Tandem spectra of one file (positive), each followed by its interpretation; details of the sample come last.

Scan(title="S1", pepmass=311.2004, charge_state="1+", mz_array=[81.0706, 105.0702, 119.0857, 131.0857, 145.1014, 157.1012, 195.1168, 209.1324, 235.1481, 249.1634, 251.1790, 275.1783, 293.1897, 311.2003], intensity_array=[12, 9, 11, 10, 10, 13, 9, 11, 11, 10, 9, 8, 33, 100], assignment=["C6H9+", "C8H9+", "C9H11+", "C10H11+", "C11H13+", "C12H13+", "C15H15+", "C16H17+", "C18H19+ (loss of C3H8O2)", "", "", "", "C21H25O+ (loss of H2O)", "C21H27O2+ precursor"])
ID: Composition C21H27O2+; not identified further. RT 3.7 min.

Scan(title="S2", pepmass=489.2846, charge_state="1+", mz_array=[55.0552, 83.0498, 93.0705, 107.0859, 119.0858, 121.1014, 131.0857, 145.1014, 157.1012, 275.1794, 293.1898, 311.2003, 329.2110, 489.2842], intensity_array=[33, 100, 25, 10, 11, 39, 10, 14, 13, 12, 30, 65, 23, 13], assignment=["C4H7+", "C5H7O+", "C7H9+", "C8H11+", "C9H11+", "", "C10H11+", "C11H13+", "C12H13+", "", "C21H25O+", "C21H27O2+", "C21H29O3+", "C28H41O7+ precursor"])
ID: Composition C28H41O7+; not identified further. RT 3.7 min.

Scan(title="S3", pepmass=505.2792, charge_state="1+", mz_array=[55.0552, 83.0499, 93.0704, 145.1014, 187.1117, 267.1738, 281.1910, 291.1740, 309.1849, 327.1955, 345.2061, 387.2166, 487.2689, 505.2793], intensity_array=[31, 100, 9, 11, 9, 10, 12, 19, 61, 79, 24, 11, 12, 28], assignment=["C4H7+", "C5H7O+", "C7H9+", "C11H13+", "C13H15O+", "", "C20H25O+", "", "C21H25O2+", "C21H27O3+", "C21H29O4+", "C23H31O5+", "C28H39O7+ (loss of H2O)", "C28H41O8+ precursor"])
ID: Composition C28H41O8+; not identified further. RT 3.8 min.

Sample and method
Sample origin: Marsdenia verrucosa
Instrument: Q Exactive
Material: leaves
Method: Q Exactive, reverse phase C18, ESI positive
Extract: ethyl acetate (100%)
Dataset: sdiv ecometabolomics toydataset
MassIVE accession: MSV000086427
